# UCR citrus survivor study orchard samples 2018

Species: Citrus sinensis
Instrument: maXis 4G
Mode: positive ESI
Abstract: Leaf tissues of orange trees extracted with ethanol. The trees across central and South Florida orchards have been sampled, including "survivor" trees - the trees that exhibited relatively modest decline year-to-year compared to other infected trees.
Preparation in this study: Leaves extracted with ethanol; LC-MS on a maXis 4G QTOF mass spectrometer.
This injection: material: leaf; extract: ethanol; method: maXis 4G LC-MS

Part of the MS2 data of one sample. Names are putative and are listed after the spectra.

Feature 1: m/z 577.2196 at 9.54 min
TALL (above 30% of base peak):
577.2192 [C34H34NaO7+ (precursor)]
MEDIUM (10-30%):
265.0832 [C15H14NaO3+] 335.1252
SHORT (below 10%):
121.0275 [C7H5O2+] 166.0511 250.1572 251.1634 [C15H23O3+] 266.0883 313.1458 336.1281 337.1321 345.2412 349.1431 [C22H21O4+] 350.1448 381.2073 396.2541 574.3809 575.2598 575.3286
Feature 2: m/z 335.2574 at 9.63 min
TALL (above 30% of base peak):
317.2463 [C21H33O2+ (loss of H2O)] 335.2575 [C21H35O3+ (precursor)]
MEDIUM (10-30%):
81.0691 [C6H9+] 83.0846 [C6H11+] 95.0846 [C7H11+] 97.1006 [C7H13+] 107.0858 [C8H11+] 109.1008 [C8H13+] 119.0844 [C9H11+] 121.1001 [C9H13+] 123.1159 [C9H15+] 133.0999 [C10H13+] 135.1161 [C10H15+] 137.0953 [C9H13O+] 147.1161 [C11H15+] 159.1147 243.2101 [C18H27+ (loss of C3H8O3)] 271.2407 [C20H31+ (loss of CH2O2 + H2O)] 289.2506 [C20H33O+ (loss of CH2O2)] 291.2651 299.2372 318.2491
SHORT (below 10%):
105.0706 111.0431 123.0803 [C8H11O+] 131.0835 137.1315 [C10H17+] 139.0733 145.0989 149.1335 153.0883 161.1309 [C12H17+] 173.1320 [C13H17+] 179.1758 235.1700 325.1541
Feature 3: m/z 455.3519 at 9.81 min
TALL (above 30% of base peak):
147.1180 201.1641 229.0851 [C14H13O3+] 383.2936 [C26H39O2+ (loss of C4H8O)] 437.3402 [C30H45O2+ (loss of H2O)] 455.3503 [C30H47O3+ (precursor)]
MEDIUM (10-30%):
81.0692 [C6H9+] 95.0844 [C7H11+] 107.0841 [C8H11+] 109.1028 119.0861 121.1012 [C9H13+] 123.1164 [C9H15+] 133.0990 135.1163 [C10H15+] 139.1120 [C9H15O+] 145.1008 [C11H13+] 159.1155 [C12H15+] 161.1336 163.1145 171.1152 [C13H15+] 175.1464 [C13H19+] 179.1420 [C12H19O+] 181.1226 187.1463 189.1649 213.1620 [C16H21+] 241.1929 [C18H25+] 245.1902 257.1889 [C18H25O+] 295.2420 [C22H31+] 311.2328 313.2515 [C22H33O+] 353.2838 [C25H37O+] 365.2867 438.3448
Feature 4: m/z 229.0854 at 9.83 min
TALL (above 30% of base peak):
229.0855 [C14H13O3+ (precursor)]
MEDIUM (10-30%):
175.0381 [C10H7O3+ (loss of C4H6)]
SHORT (below 10%):
131.0479 [C9H7O+ (loss of C5H6O2)] 145.0623 147.0443 [C9H7O2+ (loss of C5H6O)] 155.0850 [C12H11+ (loss of C2H2O3)] 158.0728 159.0430 [C10H7O2+ (loss of C4H6O)] 172.0514 173.0582 [C11H9O2+ (loss of C3H4O)] 173.0957 [C12H13O+ (loss of C2O2)] 176.0421 185.0594 [C12H9O2+ (loss of C2H4O)] 186.0659 187.0386 [C11H7O3+ (loss of C3H6)] 187.0751 [C12H11O2+ (loss of C2H2O)] 188.0415 201.0537 [C12H9O3+ (loss of C2H4)] 201.0899 [C13H13O2+ (loss of CO)] 211.0746 [C14H11O2+ (loss of H2O)] 213.0541 [C13H9O3+ (loss of CH4)] 214.0608 [C13H10O3+•] 215.0688 [C13H11O3+ (loss of CH2)]
Feature 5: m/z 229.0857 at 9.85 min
TALL (above 30% of base peak):
229.0859 [C14H13O3+ (precursor)]
MEDIUM (10-30%):
175.0386 [C10H7O3+ (loss of C4H6)]
SHORT (below 10%):
131.0482 [C9H7O+ (loss of C5H6O2)] 147.0431 [C9H7O2+ (loss of C5H6O)] 155.0853 [C12H11+ (loss of C2H2O3)] 158.0723 159.0434 [C10H7O2+ (loss of C4H6O)] 160.0470 171.0425 [C11H7O2+ (loss of C3H6O)] 173.0578 176.0421 183.0786 [C13H11O+ (loss of CH2O2)] 185.0592 [C12H9O2+ (loss of C2H4O)] 186.0663 187.0388 [C11H7O3+ (loss of C3H6)] 187.0736 [C12H11O2+ (loss of C2H2O)] 188.0432 189.0527 200.0451 201.0546 [C12H9O3+ (loss of C2H4)] 201.0927 211.0754 213.0543 [C13H9O3+ (loss of CH4)] 214.0620 [C13H10O3+•]
Feature 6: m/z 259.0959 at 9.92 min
TALL (above 30% of base peak):
259.0963 [C15H15O4+ (precursor)]
MEDIUM (10-30%):
229.0481 [C13H9O4+ (loss of C2H6)]
SHORT (below 10%):
157.0662 158.0690 161.0596 [C10H9O2+ (loss of C5H6O2)] 173.0577 177.0533 [C10H9O3+ (loss of C5H6O)] 189.0553 201.0542 [C12H9O3+ (loss of C3H6O)] 202.0251 202.0569 203.0319 205.0491 [C11H9O4+ (loss of C4H6)] 213.0543 [C13H9O3+ (loss of C2H6O)] 215.0694 [C13H11O3+ (loss of C2H4O)] 217.0480 [C12H9O4+ (loss of C3H6)] 217.0859 [C13H13O3+ (loss of C2H2O)] 226.0627 227.0702 [C14H11O3+ (loss of CH4O)] 228.0757 230.0538 231.0644 [C13H11O4+ (loss of C2H4)] 231.1024 241.0871 243.0637 [C14H11O4+ (loss of CH4)] 244.0726 [C14H12O4+•] 257.2509
Feature 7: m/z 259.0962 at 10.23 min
TALL (above 30% of base peak):
259.0965 [C15H15O4+ (precursor)]
MEDIUM (10-30%):
229.0492 [C13H9O4+ (loss of C2H6)]
SHORT (below 10%):
161.0596 [C10H9O2+ (loss of C5H6O2)] 173.0596 [C11H9O2+ (loss of C4H6O2)] 177.0550 184.0521 189.0531 [C11H9O3+ (loss of C4H6O)] 199.0737 [C13H11O2+ (loss of C2H4O2)] 201.0549 202.0244 203.0344 203.0718 205.0487 [C11H9O4+ (loss of C4H6)] 213.0536 [C13H9O3+ (loss of C2H6O)] 215.0338 [C12H7O4+ (loss of C3H8)] 217.0487 [C12H9O4+ (loss of C3H6)] 217.0858 [C13H13O3+ (loss of C2H2O)] 218.0520 226.0618 227.0685 [C14H11O3+ (loss of CH4O)] 228.0719 230.0545 231.0653 231.1010 [C14H15O3+ (loss of CO)] 243.0625 244.0725 [C14H12O4+•]
Feature 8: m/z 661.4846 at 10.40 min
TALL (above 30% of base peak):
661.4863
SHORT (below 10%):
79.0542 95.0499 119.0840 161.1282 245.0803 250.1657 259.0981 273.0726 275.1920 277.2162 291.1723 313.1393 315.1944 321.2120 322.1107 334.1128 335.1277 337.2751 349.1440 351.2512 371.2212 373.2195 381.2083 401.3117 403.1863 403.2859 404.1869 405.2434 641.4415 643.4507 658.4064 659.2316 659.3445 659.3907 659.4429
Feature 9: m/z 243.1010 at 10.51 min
TALL (above 30% of base peak):
189.0535 [C11H9O3+ (loss of C4H6)] 243.1013 [C15H15O3+ (precursor)]
MEDIUM (10-30%):
117.0698 [C9H9+] 131.0483 [C9H7O+] 173.0567 175.0360 183.0761 187.0366 201.0570 227.0736
SHORT (below 10%):
103.0538 [C8H7+] 105.0711 110.0659 115.0585 131.0313 132.0524 134.0711 155.0655 159.0490 159.1111 161.0515 161.1319 161.9732 175.1204 178.9640 188.0405 190.0632 210.0692 211.0788 213.0557 213.0901 [C14H13O2+ (loss of CH2O)] 215.0637 220.0295 220.0777 225.9185 231.0906
Feature 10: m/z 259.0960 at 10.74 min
TALL (above 30% of base peak):
259.0965 [C15H15O4+ (precursor)]
MEDIUM (10-30%):
229.0485 [C13H9O4+ (loss of C2H6)]
SHORT (below 10%):
161.0575 171.0802 [C12H11O+ (loss of C3H4O3)] 173.0206 173.0601 189.0532 [C11H9O3+ (loss of C4H6O)] 190.0607 200.0462 201.0538 [C12H9O3+ (loss of C3H6O)] 202.0231 203.0297 203.0692 [C12H11O3+ (loss of C3H4O)] 205.0489 [C11H9O4+ (loss of C4H6)] 213.0547 215.0720 217.0484 [C12H9O4+ (loss of C3H6)] 217.0897 218.0520 226.0649 227.0693 [C14H11O3+ (loss of CH4O)] 228.0760 229.0827 230.0513 231.0641 [C13H11O4+ (loss of C2H4)] 243.0637 [C14H11O4+ (loss of CH4)] 244.0692
Feature 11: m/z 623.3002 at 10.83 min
TALL (above 30% of base peak):
245.0790 [C14H13O4+] 257.0807 [C15H13O4+] 313.1429 [C19H21O4+] 381.2060 [C24H29O4+] 499.1763 555.2403 556.2422 623.2958 [C39H43O7+ (precursor)]
MEDIUM (10-30%):
109.0271 [C6H5O2+] 185.0985 221.1558 229.0463 243.1010 [C15H15O3+] 246.0824 253.0860 271.0960 [C16H15O4+] 297.1109 [C18H17O4+] 314.1477 382.2083 431.1120 [C25H19O7+] 432.1178 500.1730 557.2441 559.4545 577.4617 621.2895
SHORT (below 10%):
83.0845 [C6H11+] 149.1351 203.0324 [C11H7O4+] 217.1122 312.1316 313.2741 395.1094 [C22H19O7+] 603.4688 620.4621 621.4641
Feature 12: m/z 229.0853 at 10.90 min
TALL (above 30% of base peak):
229.0856 [C14H13O3+ (precursor)]
MEDIUM (10-30%):
175.0384 [C10H7O3+ (loss of C4H6)]
SHORT (below 10%):
129.0677 131.0484 [C9H7O+ (loss of C5H6O2)] 144.0547 145.0629 147.0432 [C9H7O2+ (loss of C5H6O)] 155.0844 [C12H11+ (loss of C2H2O3)] 158.0724 159.0434 [C10H7O2+ (loss of C4H6O)] 171.0439 [C11H7O2+ (loss of C3H6O)] 173.0592 [C11H9O2+ (loss of C3H4O)] 176.0420 183.0790 [C13H11O+ (loss of CH2O2)] 185.0603 187.0383 [C11H7O3+ (loss of C3H6)] 187.0746 [C12H11O2+ (loss of C2H2O)] 188.0423 189.0542 [C11H9O3+ (loss of C3H4)] 199.0388 [C12H7O3+ (loss of C2H6)] 200.0441 201.0544 [C12H9O3+ (loss of C2H4)] 201.0910 [C13H13O2+ (loss of CO)] 211.0745 [C14H11O2+ (loss of H2O)] 213.0531 [C13H9O3+ (loss of CH4)] 214.0612 [C13H10O3+•] 215.0655

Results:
1 (577.2196): Ion C34H34NaO7+, likely [M+Na]+ of C34H34O7; structure open. Likely class: Coumarins and derivatives.
Possible structures for C34H34O7 [M+Na]+ (probability): C=CC(C)(C)c1c2c3c(c4ccc(=O)oc14)OC(C)(C=Cc1c(OC)ccc4ccc(=O)oc14)CC3CC(C)(C)O2 (0.12) | C=CC(C)(C)c1c2c3c(c4ccc(=O)oc14)OC(C)(C=Cc1cc4ccc(=O)oc4cc1OC)CC3CC(C)(C)O2 (in silico) (0.07) | other (0.81)
2 (335.2574): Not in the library, but it fragments like 5-[(8aS)-2,5,5,8a-tetramethyl-3-oxo-4a,6,7,8-tetrahydro-4H-naphthalen-1-yl]-3-methylpentanoic acid (CC1=C(CCC(C)CC(=O)O)C2(C)CCCC(C)(C)C2CC1=O) offset by +14.0157 = +CH2. Likely C21H34O3, observed as [M+H]+. Treat the relationship as a lead only.
3 (455.3519): Ion formula C30H47O3+; adduct and structure open.
4 (229.0854): Ion formula C14H13O3+; adduct and structure open. Likely class: Coumarins and derivatives.
5 (229.0857): Ion formula C14H13O3+; adduct and structure open. Likely class: Coumarins and derivatives.
6 (259.0959): Ion formula C15H15O4+; adduct and structure open. Likely class: Coumarins and derivatives.
7 (259.0962): Ion formula C15H15O4+; adduct and structure open. Likely class: Coumarins and derivatives.
8 (661.4846): Not annotated.
9 (243.1010): Ion formula C15H15O3+; adduct and structure open. Likely class: Coumarins and derivatives.
Possible structures for C15H16O4 [M+H-H2O]+ (probability): Auraptenol, C=C(C)C(O)Cc1c(OC)ccc2ccc(=O)oc12 (0.21) | Micromarin F, COc1ccc2ccc(=O)oc2c1CC=C(C)CO (0.07) | other (0.72)
10 (259.0960): Ion formula C15H15O4+; adduct and structure open. Likely class: Coumarins and derivatives.
11 (623.3002): Ion C39H43O7+, likely [M+H]+ of C39H42O7; structure open.
12 (229.0853): Ion formula C14H13O3+; adduct and structure open. Likely class: Coumarins and derivatives.
